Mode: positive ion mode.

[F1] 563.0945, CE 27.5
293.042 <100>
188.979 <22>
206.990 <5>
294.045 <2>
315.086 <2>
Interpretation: The ion is C30H20NaO10+. (p = 0.98).
Peaks:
  206.990 C7H4NaO6+
  293.042 C15H10NaO5+

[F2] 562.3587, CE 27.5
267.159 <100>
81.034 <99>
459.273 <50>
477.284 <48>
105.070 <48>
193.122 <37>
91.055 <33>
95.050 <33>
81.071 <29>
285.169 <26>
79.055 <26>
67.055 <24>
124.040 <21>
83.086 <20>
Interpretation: The ion is C28H52NO10+. (p = 0.98).
Peaks:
  67.055 C5H7+
  79.055 C6H7+
  81.034 C5H5O+
  81.071 C6H9+
  83.086 C6H11+
  91.055 C7H7+
  95.050 C6H7O+
  105.070 C8H9+
  193.122 C12H17O2+
  267.159 C15H23O4+
  285.169 C15H25O5+
  459.273 C27H39O6+
  477.284 C27H41O7+ (CH11NO3 lost)

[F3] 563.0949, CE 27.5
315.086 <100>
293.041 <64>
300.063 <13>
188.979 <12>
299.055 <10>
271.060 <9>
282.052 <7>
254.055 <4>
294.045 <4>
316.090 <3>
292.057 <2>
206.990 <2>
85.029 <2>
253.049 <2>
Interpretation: No annotation.

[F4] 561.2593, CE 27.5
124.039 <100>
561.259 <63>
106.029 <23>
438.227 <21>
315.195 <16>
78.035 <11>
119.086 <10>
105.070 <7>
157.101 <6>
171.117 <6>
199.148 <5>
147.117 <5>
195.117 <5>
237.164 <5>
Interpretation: Ion C32H37N2O7+, likely [M+H]+ of C32H36N2O7; structure open. Likely class: Prenol lipids. (p = 0.94).
Peaks:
  78.035 C5H4N+
  105.070 C8H9+
  106.029 C6H4NO+
  119.086 C9H11+
  124.039 C6H6NO2+
  147.117 C11H15+
  157.101 C12H13+
  171.117 C13H15+
  195.117 C15H15+
  199.148 C15H19+
  237.164 C18H21+
  315.195 C20H27O3+
  438.227 C26H32NO5+
  561.259 C32H37N2O7+ (precursor)
Chance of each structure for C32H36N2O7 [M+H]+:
  CC1=CCC(OC(=O)c2cccnc2)C2C1(C)C(OC(=O)c1cccnc1)CC1(C)OC3(CCC21C)COC(=O)C3 0.13
  CC1=CCCC2C1(C)C(OC(=O)c1cccnc1)C(OC(=O)c1cccnc1)C1(C)OC3(CCC21C)COC(=O)C3 (in silico) 0.04
  not listed 0.83

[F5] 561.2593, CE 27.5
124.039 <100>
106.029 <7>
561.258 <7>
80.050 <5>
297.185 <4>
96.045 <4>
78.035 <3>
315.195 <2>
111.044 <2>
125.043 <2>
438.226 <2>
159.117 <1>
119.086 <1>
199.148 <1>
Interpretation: The ion is C32H37N2O7+. Likely class: Prenol lipids. (p = 1.00).
Peaks:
  80.050 C5H6N+
  106.029 C6H4NO+
  124.039 C6H6NO2+
  561.258 C32H37N2O7+ (precursor)

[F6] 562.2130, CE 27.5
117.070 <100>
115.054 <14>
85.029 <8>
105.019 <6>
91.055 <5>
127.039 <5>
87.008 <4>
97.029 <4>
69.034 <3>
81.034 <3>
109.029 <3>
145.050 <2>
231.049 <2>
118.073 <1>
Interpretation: Ion C24H36NO14+, likely [M+NH4]+ of C24H32O14; structure open. (p = 0.99).
Peaks:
  85.029 C4H5O2+
  91.055 C7H7+
  105.019 C3H5O4+
  115.054 C9H7+
  117.070 C9H9+
  127.039 C6H7O3+
Chance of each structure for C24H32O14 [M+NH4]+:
  O=C(O)CC(=O)OCC1OC(OCC2OC(OCC=Cc3ccccc3)C(O)C(O)C2O)C(O)C(O)C1O (in silico) 0.19
  not listed 0.81

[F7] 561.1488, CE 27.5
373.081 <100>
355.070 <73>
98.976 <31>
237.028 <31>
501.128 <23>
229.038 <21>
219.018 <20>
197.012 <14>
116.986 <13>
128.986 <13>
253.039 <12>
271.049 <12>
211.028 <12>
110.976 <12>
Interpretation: No confident match or formula.

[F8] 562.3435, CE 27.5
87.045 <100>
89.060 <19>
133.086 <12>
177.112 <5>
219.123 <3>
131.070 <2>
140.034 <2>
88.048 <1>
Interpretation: Ion C24H52NO13+, likely [M+NH4]+ of C24H48O13; structure open. Likely class: Organooxygen compounds. (p = 1.00).
Peaks:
  87.045 C4H7O2+
  89.060 C4H9O2+
  133.086 C6H13O3+
  177.112 C8H17O4+
Chance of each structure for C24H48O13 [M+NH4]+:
  CC(=O)OCCOCCOCCOCCOCCOCCOCCOCCOCCOCCOCCO (in silico) 0.22
  not listed 0.78

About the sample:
Study organism: Scutellaria barbata
MS platform: Q Exactive
Dataset: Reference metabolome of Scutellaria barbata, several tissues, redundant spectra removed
